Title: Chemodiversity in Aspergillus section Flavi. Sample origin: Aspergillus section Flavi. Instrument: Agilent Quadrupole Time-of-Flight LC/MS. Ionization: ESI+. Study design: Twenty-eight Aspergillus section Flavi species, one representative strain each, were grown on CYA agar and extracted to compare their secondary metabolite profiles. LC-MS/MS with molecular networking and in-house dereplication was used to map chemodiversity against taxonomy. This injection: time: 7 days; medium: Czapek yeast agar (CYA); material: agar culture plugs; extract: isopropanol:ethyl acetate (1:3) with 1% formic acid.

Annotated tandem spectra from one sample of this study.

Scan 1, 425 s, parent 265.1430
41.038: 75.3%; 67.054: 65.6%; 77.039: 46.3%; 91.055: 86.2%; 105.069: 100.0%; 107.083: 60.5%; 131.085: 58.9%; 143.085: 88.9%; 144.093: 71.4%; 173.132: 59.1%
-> C15H21O4+; most likely C15H20O4 as [M+H]+. No structure assigned. Estimated probability 0.92.
Annotated peaks: 173.132 = C13H17+; 144.093 = C11H12+•; 143.085 = C11H11+; 131.085 = C10H11+; 105.069 = C8H9+; 91.055 = C7H7+; 77.039 = C6H5+; 67.054 = C5H7+; 41.038 = C3H5+
Possible structures for C15H20O4 [M+H]+ (probability): 0.30 Cc1cc2c(c(C)c1CCO)C(=O)C(C)(CO)C2O; 0.08 C=C1C(=O)OCC1CC=C(C)CC1CC(C)C(=O)O1; 0.04 CC1=C2C3OC(=O)C(C)C3CCC2(C)CC(O)C1=O; 0.58 other

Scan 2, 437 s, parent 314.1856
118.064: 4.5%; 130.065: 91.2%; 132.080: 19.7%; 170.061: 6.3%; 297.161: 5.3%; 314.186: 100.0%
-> C18H24N3O2+; most likely C18H23N3O2 as [M+H]+. No structure assigned. Estimated probability 0.93.
Annotated peaks: 314.186 = precursor; 297.161 = C18H21N2O2+; 170.061 = C11H8NO+; 132.080 = C9H10N+; 130.065 = C9H8N+; 118.064 = C8H8N+

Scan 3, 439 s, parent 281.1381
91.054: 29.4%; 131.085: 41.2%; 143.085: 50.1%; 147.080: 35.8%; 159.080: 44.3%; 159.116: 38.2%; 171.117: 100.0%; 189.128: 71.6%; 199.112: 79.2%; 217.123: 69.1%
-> C15H21O5+; most likely C15H20O5 as [M+H]+. No structure assigned. Likely class: Prenol lipids. Estimated probability 0.90.
Annotated peaks: 217.123 = C14H17O2+; 199.112 = C14H15O+; 189.128 = C13H17O+; 171.117 = C13H15+; 159.116 = C12H15+; 159.080 = C11H11O+; 147.080 = C10H11O+; 143.085 = C11H11+; 131.085 = C10H11+; 91.054 = C7H7+
Possible structures for C15H20O5 [M+H]+ (probability): 0.25 Koningic acid, CC(C)C1CCC2(CO2)C2C(=O)OCC(C(=O)O)=CC12; 0.15 CC(C)C1CCC2=C(C(=O)OC2)C1C=C(CO)C(=O)O; 0.05 aspergilloid C, CC(C)C1CCC(C(=O)O)C2C(=O)CC(C(=O)O)=CC12; 0.55 other

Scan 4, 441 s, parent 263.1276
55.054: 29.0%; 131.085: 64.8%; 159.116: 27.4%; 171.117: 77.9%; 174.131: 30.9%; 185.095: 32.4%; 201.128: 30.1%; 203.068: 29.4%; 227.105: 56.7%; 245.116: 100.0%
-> The ion is C15H19O4+. Likely class: Prenol lipids. Estimated probability 1.00.
Annotated peaks: 245.116 = C15H17O3+; 201.128 = C14H17O+; 185.095 = C13H13O+; 171.117 = C13H15+; 159.116 = C12H15+; 131.085 = C10H11+; 55.054 = C4H7+

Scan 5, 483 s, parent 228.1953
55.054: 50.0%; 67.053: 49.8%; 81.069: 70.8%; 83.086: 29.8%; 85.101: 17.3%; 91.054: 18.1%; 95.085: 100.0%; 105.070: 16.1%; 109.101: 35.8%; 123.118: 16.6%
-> The ion is C13H26NO2+. Estimated probability 1.00.
Annotated peaks: 109.101 = C8H13+; 105.070 = C8H9+; 95.085 = C7H11+; 91.054 = C7H7+; 85.101 = C6H13+; 83.086 = C6H11+; 81.069 = C6H9+; 55.054 = C4H7+

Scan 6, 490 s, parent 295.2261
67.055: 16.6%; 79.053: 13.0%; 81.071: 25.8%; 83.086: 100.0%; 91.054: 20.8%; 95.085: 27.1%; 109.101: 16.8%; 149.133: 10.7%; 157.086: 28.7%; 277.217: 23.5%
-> The ion is C18H31O3+. Estimated probability 1.00.
Annotated peaks: 277.217 = C18H29O2+; 157.086 = C8H13O3+; 149.133 = C11H17+; 109.101 = C8H13+; 95.085 = C7H11+; 91.054 = C7H7+; 83.086 = C6H11+; 81.071 = C6H9+; 67.055 = C5H7+

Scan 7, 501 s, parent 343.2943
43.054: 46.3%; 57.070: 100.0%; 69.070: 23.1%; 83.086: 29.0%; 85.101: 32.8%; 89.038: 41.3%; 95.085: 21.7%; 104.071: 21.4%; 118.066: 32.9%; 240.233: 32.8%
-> The ion is C19H39N2O3+. Likely class: Carboxylic acids and derivatives. Estimated probability 0.99.
Annotated peaks: 104.071 = C4H10NO2+; 95.085 = C7H11+; 89.038 = C7H5+; 85.101 = C6H13+; 83.086 = C6H11+; 69.070 = C5H9+; 57.070 = C4H9+; 43.054 = C3H7+

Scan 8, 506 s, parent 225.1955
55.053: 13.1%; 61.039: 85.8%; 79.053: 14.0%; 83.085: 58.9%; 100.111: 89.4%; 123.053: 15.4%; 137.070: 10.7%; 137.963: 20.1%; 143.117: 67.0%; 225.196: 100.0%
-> Putatively Dicyclohexylurea (C13H24N2O, [M+H]+): O=C(NC1CCCCC1)NC1CCCCC1. Belongs to Organic acids and derivatives > Organic carbonic acids and derivatives.
Annotated peaks: 225.196 = precursor; 143.117 = C7H15N2O+ from *NC(=O)NC1CCCCC1; 100.111 = C6H14N+ from *NC1CCCCC1; 83.085 = C6H11+ from *C1CCCCC1

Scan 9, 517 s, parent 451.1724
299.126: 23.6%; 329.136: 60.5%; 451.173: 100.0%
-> C24H28NaO7+; most likely C24H28O7 as [M+Na]+. No structure assigned. Estimated probability 0.99.
Possible structures for C24H28O7 [M+Na]+ (probability): 0.19 14-deacetyl astellolide A, CC(=O)OCC12CCCC(C)(CO)C1C(OC(=O)c1ccccc1)CC1=C2COC1=O; 0.04 CC(=O)OCC1(C)CCCC2(CO)C3=C(CC(OC(=O)c4ccccc4)C12)C(=O)OC3 (in silico); 0.77 other

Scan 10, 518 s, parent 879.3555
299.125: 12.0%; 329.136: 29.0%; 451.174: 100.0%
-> The ion is C48H56NaO14+. Estimated probability 0.94.
Annotated peaks: 299.125 = C16H20NaO4+

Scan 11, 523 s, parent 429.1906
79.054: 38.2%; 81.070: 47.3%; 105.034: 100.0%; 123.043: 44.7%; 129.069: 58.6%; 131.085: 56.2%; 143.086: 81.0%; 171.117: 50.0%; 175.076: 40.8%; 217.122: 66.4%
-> C24H29O7+; most likely C24H28O7 as [M+H]+. No structure assigned. Estimated probability 0.91.
Annotated peaks: 217.122 = C14H17O2+; 175.076 = C11H11O2+; 171.117 = C13H15+; 143.086 = C11H11+; 131.085 = C10H11+; 129.069 = C10H9+; 123.043 = C7H7O2+; 105.034 = C7H5O+; 81.070 = C6H9+; 79.054 = C6H7+
Possible structures for C24H28O7 [M+H]+ (probability): 0.44 14-deacetyl astellolide A, CC(=O)OCC12CCCC(C)(CO)C1C(OC(=O)c1ccccc1)CC1=C2COC1=O; 0.03 CC(=O)OCC1(C)CCCC2(CO)C3=C(CC(OC(=O)c4ccccc4)C12)C(=O)OC3 (in silico); 0.53 other

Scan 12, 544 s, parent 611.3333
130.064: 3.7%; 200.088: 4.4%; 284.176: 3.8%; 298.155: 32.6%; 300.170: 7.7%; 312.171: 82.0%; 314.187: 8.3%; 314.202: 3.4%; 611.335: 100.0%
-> The ion is C35H43N6O4+. Likely class: Indoles and derivatives. Estimated probability 1.00.
Annotated peaks: 611.335 = precursor; 300.170 = C17H22N3O2+; 298.155 = C17H20N3O2+; 130.064 = C9H8N+
